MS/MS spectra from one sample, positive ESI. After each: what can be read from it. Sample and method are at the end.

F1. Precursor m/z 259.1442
over 40%: 214.1228 [C14H16NO+ (CH3NO lost)] 244.1209 [C14H16N2O2+•] 259.1456 [C15H19N2O2+ precursor]
10 to 40%: 242.1180 [C15H16NO2+ (NH3 lost)] 243.1131 [C14H15N2O2+ (CH4 lost)]
up to 10%: 122.0603 [C7H8NO+] 124.0757 [C7H10NO+] 145.1013 [C11H13+] 157.1014 [C12H13+] 171.1170 [C13H15+ (C2H4N2O2 lost)] 186.1277 [C13H16N+ (C2H3NO2 lost)] 199.0972 213.1274 224.1366
Assignment: C15H19N2O2+; most likely C15H18N2O2 as [M+H]+. No structure assigned. Estimated probability 0.89. Elutes at 6.1 min.

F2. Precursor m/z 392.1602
over 40%: 160.0757 [C10H10NO+] 189.1024 [C11H13N2O+] 245.0923 [C13H13N2O3+]
10 to 40%: 130.0652 [C9H8N+] 149.0235 [C8H5O3+] 158.0602 [C10H8NO+] 172.0757 [C11H10NO+] 199.0867 [C12H11N2O+] 201.1032 [C12H13N2O+] 202.0862 [C12H12NO2+] 217.0975 [C12H13N2O2+] 227.0819 [C13H11N2O2+] 357.1712 375.1821
Assignment: C22H22N3O4+; most likely C22H21N3O4 as [M+H]+. No structure assigned. Estimated probability 0.95. Elutes at 6.9 min.
Ranked candidates for C22H21N3O4 [M+H]+: N#CCCOc1ccc(C2OC(c3c[nH]c4ccccc34)C(=O)NC2CO)cc1 (23%) | N#CCCOc1ccc(C(O)C2COC(c3c[nH]c4ccccc34)C(=O)N2)cc1 (13%) | something else (64%)

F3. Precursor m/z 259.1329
over 40%: 133.0648 [C9H9O+] 259.1332 [C16H19O3+ precursor]
10 to 40%: 111.0441 [C6H7O2+]
up to 10%: 105.0334 [C7H5O+] 107.0854 [C8H11+] 109.0649 [C7H9O+] 157.1012 171.1172 199.1118 [C14H15O+ (C2H4O2 lost)] 213.1274 [C15H17O+ (CH2O2 lost)] 217.1224 [C14H17O2+ (C2H2O lost)] 227.1834 241.1226 [C16H17O2+ (H2O lost)] 241.1592
Assignment: Ion formula C16H19O3+; adduct and structure open. Estimated probability 0.99. Elutes at 9.3 min.

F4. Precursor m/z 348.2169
over 40%: 331.1904 [C20H27O4+ (NH3 lost)]
10 to 40%: 109.1013 [C8H13+] 111.1169 [C8H15+] 159.0805 [C11H11O+] 197.0271 269.1905 [C19H25O+ (CH5NO3 lost)] 285.1853 [C19H25O2+ (CH5NO2 lost)] 313.1791 [C20H25O3+ (H2O + NH3 lost)] 331.1014 331.1544
up to 10%: 185.0961 [C13H13O+] 203.0699 [C12H11O3+] 307.0496 348.2206 [C20H30NO4+ precursor]
Assignment: C20H30NO4+; most likely C20H26O4 as [M+NH4]+. No structure assigned. Estimated probability 0.96. Elutes at 9.1 min.

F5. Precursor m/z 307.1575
over 40%: 271.1359 [C14H23O3S+ (2 H2O lost)] 289.1464 [C14H25O4S+ (H2O lost)] 307.1570 [C14H27O5S+ precursor]
10 to 40%: 81.0700 [C6H9+] 93.0699 [C7H9+] 95.0855 [C7H11+] 119.0855 [C9H11+] 131.0161 [C5H7O2S+] 145.0682 [C7H13OS+] 153.0370 [C8H9OS+] 159.1169 [C12H15+] 201.1273 [C14H17O+] 243.1379 253.1253 [C14H21O2S+ (3 H2O lost)]
Assignment: Level 4: C14H27O5S+. Elutes at 5.2 min.

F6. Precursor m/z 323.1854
over 40%: 95.0856 [C7H11+] 107.0855 [C8H11+] 109.1012 [C8H13+] 119.0855 [C9H11+] 121.1011 [C9H13+] 133.1012 [C10H13+] 145.1012 [C11H13+] 149.0961 [C10H13O+] 159.1170 [C12H15+] 259.1695 [C17H23O2+ (CH2O2 + H2O lost)] 287.1642 [C18H23O3+ (2 H2O lost)] 291.1955 305.1749 [C18H25O4+ (H2O lost)] 323.1850 [C18H27O5+ precursor]
Assignment: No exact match. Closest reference: Burrodin, C=C1C(=O)OC2CC(C)C3C(O)CC(=O)C3(C)CC12 ([M+H]+ 265.1434), shifted by +58.0419 (+C3H6O). That gives C18H26O5 ([M+H]+). The formula is firmer than the structure. Elutes at 7.6 min.

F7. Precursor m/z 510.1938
over 40%: 165.9993 [C4H8NO2S2+] 177.0330 205.9942 269.0260 278.1246 [C12H24NO2S2+] 381.1513 [C15H29N2O5S2+] 435.1619 [C18H31N2O6S2+ (C2H5NO2 lost)]
10 to 40%: 107.0857 [C8H11+] 130.0498 [C5H8NO3+] 233.9892 [C7H8NO4S2+] 251.9993 [C7H10NO5S2+] 457.2208 475.1931 475.2480
Assignment: C20H36N3O8S2+; most likely C20H35N3O8S2 as [M+H]+. No structure assigned. Class: Carboxylic acids and derivatives. Estimated probability 0.95. Elutes at 7.6 min.

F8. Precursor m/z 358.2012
over 40%: 174.0915 [C11H12NO+] 192.1020 [C11H14NO2+]
10 to 40%: 91.0542 [C7H7+] 149.0961 [C10H13O+] 210.1127 [C11H16NO3+] 358.2041 [C21H28NO4+ precursor]
up to 10%: 79.0544 [C6H7+] 93.0699 [C7H9+] 105.0700 [C8H9+] 107.0856 [C8H11+] 121.1015 [C9H13+] 129.0699 [C10H9+] 131.0855 [C10H11+] 340.1928
Assignment: Ion formula C21H28NO4+; adduct and structure open. Estimated probability 0.99. Elutes at 8.9 min.

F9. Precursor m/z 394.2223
over 40%: 135.0804 [C9H11O+] 209.1172 [C12H17O3+]
10 to 40%: 359.1484 377.1590
up to 10%: 107.0491 313.1432 [C19H21O4+ (C2H11NO2 lost)] 313.1801 [C20H25O3+ (CH7NO3 lost)] 331.1538 [C19H23O5+ (C2H9NO lost)] 331.1906 [C20H27O4+ (CH5NO2 lost)] 341.1378 341.1750 [C21H25O4+ (2 H2O + NH3 lost)] 359.1859 [C21H27O5+ (H2O + NH3 lost)] 377.1976 394.2237 [C21H32NO6+ precursor]
Assignment: Bisphenol A bis(2,3-dihydroxypropyl) ether, CC(C)(c1ccc(OCC(O)CO)cc1)c1ccc(OCC(O)CO)cc1 or a close isomer (C21H28O6, [M+NH4]+). Class: Benzene and substituted derivatives. Estimated probability 0.90. Elutes at 6.7 min.
Ranked candidates for C21H28O6 [M+NH4]+: Bisphenol A bis(2,3-dihydroxypropyl) ether, CC(C)(c1ccc(OCC(O)CO)cc1)c1ccc(OCC(O)CO)cc1 (45%) | something else (55%)

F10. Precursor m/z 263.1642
over 40%: 263.1642 [C16H23O3+ precursor]
10 to 40%: 147.0804 [C10H11O+] 161.0962 [C11H13O+]
up to 10%: 119.0856 [C9H11+] 133.1012 [C10H13+] 135.0805 157.1012 [C12H13+] 159.1169 [C12H15+] 163.0754 185.1324 [C14H17+ (C2H6O3 lost)] 189.0909 [C12H13O2+ (C4H10O lost)] 203.1431 [C14H19O+ (C2H4O2 lost)] 207.1016 [C12H15O3+ (C4H8 lost)] 245.1537 [C16H21O2+ (H2O lost)]
Assignment: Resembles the [M+H]+ spectrum of Terrecyclic Acid (C=C1C(=O)CC2C3CCC(C(=O)O)C12CC3(C)C, m/z 249.1485); the precursor differs by +CH2. That gives C16H22O3 ([M+H]+). The formula is firmer than the structure. Elutes at 7.6 min.

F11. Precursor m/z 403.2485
over 40%: 99.0441 [C5H7O2+]
10 to 40%: 89.0598 133.0860
up to 10%: 81.0700 87.0442 99.0805 100.0474 129.0182 177.1128
Assignment: Formula only (level 4): ion C24H35O5+; adduct uncertain. Elutes at 8.5 min.

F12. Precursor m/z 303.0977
over 40%: 239.0817 [C14H11N2O2+ (CH2O2 + H2O lost)] 303.0983 [C15H15N2O5+ precursor]
10 to 40%: 257.0923 [C14H13N2O3+ (CH2O2 lost)] 267.0767 [C15H11N2O3+ (2 H2O lost)] 285.0872 [C15H13N2O4+ (H2O lost)]
up to 10%: 162.0551 [C9H8NO2+] 175.0875 196.0764 197.0704 [C12H9N2O+] 204.0655 [C11H10NO3+ (C4H5NO2 lost)] 211.0867 [C13H11N2O+ (C2H4O4 lost)] 224.0710 241.0973
Assignment: Ion formula C15H15N2O5+; adduct and structure open. Estimated probability 1.00. Elutes at 2.9 min.

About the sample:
Source given for the study: environmental samples
MS platform: Q Exactive
Study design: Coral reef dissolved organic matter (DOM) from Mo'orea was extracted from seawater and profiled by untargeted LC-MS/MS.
Material: seawater DOM (PPL extract)
Setting: coral reef, Mo'orea
Method: Q Exactive LC-MS/MS, PPL extract
Data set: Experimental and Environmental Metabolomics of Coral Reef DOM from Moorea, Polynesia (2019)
